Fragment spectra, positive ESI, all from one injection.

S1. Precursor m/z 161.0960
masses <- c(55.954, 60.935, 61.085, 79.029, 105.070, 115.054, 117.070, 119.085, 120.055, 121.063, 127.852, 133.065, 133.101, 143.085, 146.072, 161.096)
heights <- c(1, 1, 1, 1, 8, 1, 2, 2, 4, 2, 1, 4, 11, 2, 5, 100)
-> Composition C11H13O+; not identified further. Estimated probability 1.00. Eluted at 28 s.
Assigned peaks: 105.070 C8H9+ (loss of C3H4O); 115.054 C9H7+ (loss of C2H6O); 117.070 C9H9+ (loss of C2H4O); 119.085 C9H11+ (loss of C2H2O); 133.065 C9H9O+ (loss of C2H4); 133.101 C10H13+ (loss of CO); 143.085 C11H11+ (loss of H2O); 146.072 C10H10O+•; 161.096 C11H13O+ (precursor)

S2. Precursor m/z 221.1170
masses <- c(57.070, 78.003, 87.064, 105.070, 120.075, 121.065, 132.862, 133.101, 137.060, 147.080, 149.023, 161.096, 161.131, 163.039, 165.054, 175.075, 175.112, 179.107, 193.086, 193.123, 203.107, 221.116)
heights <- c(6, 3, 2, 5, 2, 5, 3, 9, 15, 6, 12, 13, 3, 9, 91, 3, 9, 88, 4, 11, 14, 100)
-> Composition C13H17O3+; not identified further. Estimated probability 1.00. Eluted at 31 s.
Assigned peaks: 57.070 C4H9+; 105.070 C8H9+; 121.065 C8H9O+; 133.101 C10H13+ (loss of C3H4O3); 137.060 C8H9O2+ (loss of C5H8O); 147.080 C10H11O+ (loss of C3H6O2); 149.023 C8H5O3+ (loss of C5H12); 161.096 C11H13O+ (loss of C2H4O2); 163.039 C9H7O3+ (loss of C4H10); 165.054 C9H9O3+ (loss of C4H8); 175.112 C12H15O+ (loss of CH2O2); 179.107 C11H15O2+ (loss of C2H2O); 193.086 C11H13O3+ (loss of C2H4); 193.123 C12H17O2+ (loss of CO); 203.107 C13H15O2+ (loss of H2O); 221.116 C13H17O3+ (precursor)

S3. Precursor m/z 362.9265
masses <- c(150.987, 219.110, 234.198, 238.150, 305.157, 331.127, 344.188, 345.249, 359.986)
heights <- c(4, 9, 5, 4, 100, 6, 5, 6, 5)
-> Unassigned. Eluted at 46 s.

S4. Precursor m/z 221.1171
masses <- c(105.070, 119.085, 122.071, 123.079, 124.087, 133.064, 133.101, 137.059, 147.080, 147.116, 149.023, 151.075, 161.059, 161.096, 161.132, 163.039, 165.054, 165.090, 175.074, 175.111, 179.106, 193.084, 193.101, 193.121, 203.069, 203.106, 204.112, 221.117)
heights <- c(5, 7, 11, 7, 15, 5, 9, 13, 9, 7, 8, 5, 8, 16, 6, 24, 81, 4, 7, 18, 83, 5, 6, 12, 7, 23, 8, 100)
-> Composition C13H17O3+; not identified further. Estimated probability 1.00. Eluted at 61 s.
Assigned peaks: 105.070 C8H9+; 119.085 C9H11+; 133.064 C9H9O+ (loss of C4H8O2); 133.101 C10H13+ (loss of C3H4O3); 137.059 C8H9O2+ (loss of C5H8O); 147.080 C10H11O+ (loss of C3H6O2); 147.116 C11H15+ (loss of C2H2O3); 149.023 C8H5O3+ (loss of C5H12); 151.075 C9H11O2+ (loss of C4H6O); 161.059 C10H9O2+ (loss of C3H8O); 161.096 C11H13O+ (loss of C2H4O2); 163.039 C9H7O3+ (loss of C4H10); 165.054 C9H9O3+ (loss of C4H8); 165.090 C10H13O2+ (loss of C3H4O); 175.074 C11H11O2+ (loss of C2H6O); 175.111 C12H15O+ (loss of CH2O2); 179.106 C11H15O2+ (loss of C2H2O); 203.106 C13H15O2+ (loss of H2O); 221.117 C13H17O3+ (precursor)

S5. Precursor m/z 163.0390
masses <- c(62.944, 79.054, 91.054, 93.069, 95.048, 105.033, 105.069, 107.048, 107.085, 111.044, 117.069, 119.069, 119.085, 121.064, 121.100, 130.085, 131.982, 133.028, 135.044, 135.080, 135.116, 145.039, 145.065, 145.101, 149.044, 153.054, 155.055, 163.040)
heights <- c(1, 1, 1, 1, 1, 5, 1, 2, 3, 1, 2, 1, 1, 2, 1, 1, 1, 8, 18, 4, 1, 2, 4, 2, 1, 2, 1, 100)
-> Ion C9H7O3+, likely [M+H]+ of C9H6O3; structure open. Estimated probability 0.99. Eluted at 62 s.
Possible structures for C9H6O3 [M+H]+ (probability): 4-Methylphthalic anhydride, Cc1ccc2c(c1)C(=O)OC2=O (0.21); something else (0.79)
Assigned peaks: 79.054 C6H7+ (loss of C3O3); 105.033 C7H5O+ (loss of C2H2O2); 107.048 C7H7O+ (loss of C2O2); 133.028 C8H5O2+ (loss of CH2O); 135.044 C8H7O2+ (loss of CO); 163.040 C9H7O3+ (precursor)

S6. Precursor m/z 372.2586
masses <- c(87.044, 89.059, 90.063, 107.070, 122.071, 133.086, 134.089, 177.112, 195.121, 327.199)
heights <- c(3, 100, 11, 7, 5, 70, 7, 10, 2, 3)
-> Ion C16H38NO8+, likely [M+NH4]+ of C16H34O8; structure open. Class: Organooxygen compounds. Estimated probability 0.98. Eluted at 69 s.
Possible structures for C16H34O8 [M+NH4]+ (probability): CCOCCOCCOCCOCCOCCOCCOCCO (0.30); something else (0.70)
Assigned peaks: 89.059 C4H9O2+; 107.070 C4H11O3+; 133.086 C6H13O3+; 177.112 C8H17O4+

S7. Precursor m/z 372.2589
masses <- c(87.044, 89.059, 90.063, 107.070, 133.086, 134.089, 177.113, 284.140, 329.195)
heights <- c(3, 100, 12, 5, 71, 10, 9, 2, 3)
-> Ion C16H38NO8+, likely [M+NH4]+ of C16H34O8; structure open. Class: Organooxygen compounds. Estimated probability 0.99. Eluted at 78 s.
Possible structures for C16H34O8 [M+NH4]+ (probability): CCOCCOCCOCCOCCOCCOCCOCCO (0.30); something else (0.70)
Assigned peaks: 89.059 C4H9O2+; 107.070 C4H11O3+; 133.086 C6H13O3+; 177.113 C8H17O4+

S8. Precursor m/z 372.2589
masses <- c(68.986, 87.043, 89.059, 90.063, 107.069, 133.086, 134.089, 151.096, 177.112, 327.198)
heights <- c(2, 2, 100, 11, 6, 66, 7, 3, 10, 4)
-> Ion C16H38NO8+, likely [M+NH4]+ of C16H34O8; structure open. Class: Organooxygen compounds. Estimated probability 0.99. Eluted at 79 s.
Possible structures for C16H34O8 [M+NH4]+ (probability): CCOCCOCCOCCOCCOCCOCCOCCO (0.30); something else (0.70)
Assigned peaks: 89.059 C4H9O2+; 107.069 C4H11O3+; 133.086 C6H13O3+; 177.112 C8H17O4+

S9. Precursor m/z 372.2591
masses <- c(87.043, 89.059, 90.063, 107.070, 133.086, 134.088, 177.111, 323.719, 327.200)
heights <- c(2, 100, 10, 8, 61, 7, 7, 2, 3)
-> Ion C16H38NO8+, likely [M+NH4]+ of C16H34O8; structure open. Class: Organooxygen compounds. Estimated probability 0.99. Eluted at 87 s.
Possible structures for C16H34O8 [M+NH4]+ (probability): CCOCCOCCOCCOCCOCCOCCOCCO (0.30); something else (0.70)
Assigned peaks: 89.059 C4H9O2+; 107.070 C4H11O3+; 133.086 C6H13O3+; 177.111 C8H17O4+

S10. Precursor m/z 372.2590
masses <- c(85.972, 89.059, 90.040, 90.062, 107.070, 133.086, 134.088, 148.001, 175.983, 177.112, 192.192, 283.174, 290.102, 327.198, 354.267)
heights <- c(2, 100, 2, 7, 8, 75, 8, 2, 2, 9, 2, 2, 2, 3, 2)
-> Ion C16H38NO8+, likely [M+NH4]+ of C16H34O8; structure open. Class: Organooxygen compounds. Estimated probability 0.99. Eluted at 88 s.
Possible structures for C16H34O8 [M+NH4]+ (probability): CCOCCOCCOCCOCCOCCOCCOCCO (0.30); something else (0.70)
Assigned peaks: 89.059 C4H9O2+; 107.070 C4H11O3+; 133.086 C6H13O3+; 177.112 C8H17O4+

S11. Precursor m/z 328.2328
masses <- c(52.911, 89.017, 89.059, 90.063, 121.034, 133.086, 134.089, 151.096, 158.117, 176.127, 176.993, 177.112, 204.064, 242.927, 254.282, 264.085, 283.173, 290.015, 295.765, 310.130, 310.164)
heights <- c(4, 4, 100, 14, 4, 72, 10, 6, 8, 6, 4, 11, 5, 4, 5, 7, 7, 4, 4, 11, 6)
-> Ion C14H34NO7+, likely [M+NH4]+ of C14H30O7; structure open. Class: Organooxygen compounds. Estimated probability 0.91. Eluted at 90 s.
Possible structures for C14H30O7 [M+NH4]+ (probability): CCOCCOCCOCCOCCOCCOCCO (0.48); CCC(O)COCCOCCOCCOCCOCCO (0.03); something else (0.49)
Assigned peaks: 89.059 C4H9O2+; 133.086 C6H13O3+; 151.096 C6H15O4+; 158.117 C8H16NO2+; 176.127 C8H18NO3+; 177.112 C8H17O4+

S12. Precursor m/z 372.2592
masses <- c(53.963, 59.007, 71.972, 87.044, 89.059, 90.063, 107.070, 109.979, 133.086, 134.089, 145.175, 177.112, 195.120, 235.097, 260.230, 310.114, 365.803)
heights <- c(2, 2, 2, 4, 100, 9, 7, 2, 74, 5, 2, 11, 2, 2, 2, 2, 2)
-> Ion C16H38NO8+, likely [M+NH4]+ of C16H34O8; structure open. Class: Organooxygen compounds. Estimated probability 0.98. Eluted at 95 s.
Possible structures for C16H34O8 [M+NH4]+ (probability): CCOCCOCCOCCOCCOCCOCCOCCO (0.30); something else (0.70)
Assigned peaks: 89.059 C4H9O2+; 107.070 C4H11O3+; 133.086 C6H13O3+; 177.112 C8H17O4+

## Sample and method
Source given for the study: environmental samples
Acquired on: Q Exactive
Preparation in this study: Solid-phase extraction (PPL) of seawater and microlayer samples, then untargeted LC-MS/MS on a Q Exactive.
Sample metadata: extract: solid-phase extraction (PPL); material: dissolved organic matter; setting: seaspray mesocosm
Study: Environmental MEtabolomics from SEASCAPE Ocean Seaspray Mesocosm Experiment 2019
